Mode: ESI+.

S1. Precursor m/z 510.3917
60.0812 : 40 "C3H10N+", 86.0965 : 113 "C5H12N+", 104.1070 : 1000 "C5H14NO+", 124.9998 : 61 "C2H6O4P+", 184.0734 : 138 "C5H15NO4P+", 510.3920 : 124 "precursor"
Result: Lipid LPC O-18:0 (C26H56NO6P, [M+H]+), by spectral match. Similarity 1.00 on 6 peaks. tR 425 s.

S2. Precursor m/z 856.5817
57.0704 : 87 "C4H9+", 67.0547 : 72 "C5H7+", 71.0734 : 56, 71.0858 : 65 "C5H11+", 79.0542 : 48 "C6H7+", 81.0701 : 70 "C6H9+", 86.0966 : 733 "C5H12N+", 91.0542 : 75 "C7H7+", 93.0699 : 42 "C7H9+", 95.0855 : 74 "C7H11+", 105.0700 : 37, 131.0856 : 35, 146.9818 : 1000 "C2H5NaO4P+", 184.0734 : 398, 185.0774 : 73, 673.5170 : 305, 674.5221 : 66, 797.5062 : 64
Result: [M+Na]+ of PC 40:6, C48H84NO8P. tR 419 s.

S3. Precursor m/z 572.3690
86.0965 : 156 "C5H12N+", 104.1070 : 1000 "C5H14NO+", 146.9818 : 163 "C2H5NaO4P+", 367.3210 : 41 "C23H43O3+", 513.2953 : 338 "C25H47NaO7P+ (C3H9N lost)", 514.2987 : 36, 572.3691 : 87 "precursor"
Result: Ion C28H56NNaO7P+, likely [M+Na]+ of C28H56NO7P; structure open. Likely class: Glycerophospholipids. tR 423 s.

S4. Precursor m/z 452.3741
57.0703 : 49 "C4H9+", 60.0812 : 158 "C3H10N+", 61.0401 : 48, 69.0702 : 85 "C5H9+", 81.0701 : 61 "C6H9+", 83.0857 : 79 "C6H11+", 85.0285 : 1000 "C4H5O2+", 95.0855 : 82 "C7H11+", 97.1013 : 73 "C7H13+", 98.9842 : 59, 109.1013 : 60 "C8H13+", 155.0103 : 345, 452.3726 : 535 "precursor"
Result: Composition C27H50NO4+; not identified further. Likely class: Fatty Acyls. tR 425 s.

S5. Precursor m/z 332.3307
57.0704 : 22 "C4H9+", 58.0656 : 172 "C3H8N+", 71.0858 : 20 "C5H11+", 91.0543 : 501 "C7H7+", 92.0576 : 16, 95.0856 : 17, 104.1070 : 16, 149.0598 : 17, 240.0996 : 32, 240.2687 : 283 "C16H34N+ (C7H8 lost)", 241.2718 : 23, 256.0252 : 18, 314.0301 : 24, 332.3310 : 1000 "precursor"
Result: [M]+ of C23H42N: Benzyl-dimethyl-tetradecylammonium, CCCCCCCCCCCCCC[N+](C)(C)Cc1ccccc1, or an isomer much like it. tR 414 s.
Chance of each structure for C23H42N [M]+: Benzyl-dimethyl-tetradecylammonium, CCCCCCCCCCCCCC[N+](C)(C)Cc1ccccc1: 0.95; other: 0.05

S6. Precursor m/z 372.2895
62.0605 : 1000 "C2H8NO+", 67.0546 : 206 "C5H7+", 79.0544 : 188 "C6H7+", 81.0700 : 198 "C6H9+", 91.0543 : 204 "C7H7+", 93.0700 : 231 "C7H9+", 95.0856 : 150 "C7H11+", 105.0699 : 182 "C8H9+", 107.0856 : 137 "C8H11+", 117.0699 : 130 "C9H9+", 119.0856 : 175 "C9H11+", 121.1012 : 122 "C9H13+", 131.0856 : 206 "C10H11+", 133.1012 : 128 "C10H13+", 145.1012 : 130 "C11H13+", 157.1013 : 102 "C12H13+", 159.1170 : 115 "C12H15+", 171.1170 : 102 "C13H15+"
Result: Lipid: NAE 22:6 (C24H37NO2, [M+H]+). tR 421 s.

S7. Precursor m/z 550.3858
60.0813 : 48 "C3H10N+", 86.0965 : 200 "C5H12N+", 104.1070 : 862 "C5H14NO+", 105.1102 : 33, 124.9998 : 70 "C2H6O4P+", 184.0734 : 1000 "C5H15NO4P+", 532.3754 : 44 "C28H55NO6P+ (H2O lost)", 550.3861 : 111 "precursor"
Result: Level 3: LPC 20:1 | C28H56NO7P | [M+H]+. tR 420 s.

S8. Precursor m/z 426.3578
60.0812 : 123 "C3H10N+", 85.0285 : 1000 "C4H5O2+", 144.1020 : 33, 426.3580 : 430 "precursor"
Result: Composition C25H48NO4+; not identified further. tR 412 s.

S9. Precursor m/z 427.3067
57.0703 : 127 "C4H9+", 67.0547 : 214 "C5H7+", 69.0339 : 272 "C4H5O+", 69.0703 : 219 "C5H9+", 71.0858 : 118 "C5H11+", 81.0337 : 224 "C5H5O+", 81.0701 : 336 "C6H9+", 83.0856 : 289 "C6H11+", 85.0286 : 1000 "C4H5O2+", 95.0855 : 394 "C7H11+", 97.1014 : 198 "C7H13+", 109.1012 : 220 "C8H13+", 121.1014 : 176 "C9H13+", 127.0392 : 167 "C6H7O3+", 135.1169 : 164 "C10H15+", 265.2533 : 183 "C18H33O+", 373.2738 : 179 "C24H37O3+ (3 H2O lost)", 391.2838 : 182 "C24H39O4+ (2 H2O lost)"
Result: Composition C24H43O6+; not identified further. tR 422 s.

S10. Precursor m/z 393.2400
57.0704 : 218 "C4H9+", 67.0546 : 62 "C5H7+", 69.0702 : 58 "C5H9+", 71.0858 : 205 "C5H11+", 81.0700 : 128 "C6H9+", 83.0857 : 100 "C6H11+", 85.1013 : 122 "C6H13+", 95.0856 : 198 "C7H11+", 97.1012 : 54 "C7H13+", 98.9842 : 249 "H4O4P+", 109.1012 : 113 "C8H13+", 123.1169 : 55 "C9H15+", 155.0105 : 1000 "C3H8O5P+", 239.2370 : 47 "C16H31O+"
Result: Composition C19H38O6P+; not identified further. tR 424 s.
Chance of each structure for C19H37O6P [M+H]+: CPA(16:0/0:0), CCCCCCCCCCCCCCCC(=O)OCC1COP(=O)(O)O1: 0.30; other: 0.70

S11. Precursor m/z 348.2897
62.0605 : 1000 "C2H8NO+", 67.0546 : 157 "C5H7+", 69.0702 : 73 "C5H9+", 79.0545 : 87 "C6H7+", 81.0701 : 153 "C6H9+", 91.0543 : 113 "C7H7+", 93.0699 : 149 "C7H9+", 95.0856 : 146 "C7H11+", 105.0700 : 126 "C8H9+", 107.0856 : 99 "C8H11+", 119.0856 : 153 "C9H11+", 121.1013 : 141 "C9H13+", 123.0805 : 98 "C8H11O+", 131.0855 : 75 "C10H11+", 133.1013 : 123 "C10H13+", 147.1168 : 77 "C11H15+", 179.1432 : 254 "C12H19O+", 203.1796 : 101 "C15H23+"
Result: NAE 20:4, C22H37NO2, [M+H]+; N-acylethanolamine by its class-specific fragments. tR 421 s.

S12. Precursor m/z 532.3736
86.0965 : 229 "C5H12N+", 104.1070 : 1000 "C5H14NO+", 105.1104 : 30, 146.9818 : 89 "C2H5NaO4P+", 473.3003 : 649 "C23H47NaO6P+ (C3H9N lost)", 474.3032 : 87, 532.3726 : 157 "precursor"
Result: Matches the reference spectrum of LPC O-18:0: C26H56NO6P, ion [M+Na]+. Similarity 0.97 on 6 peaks. tR 426 s.
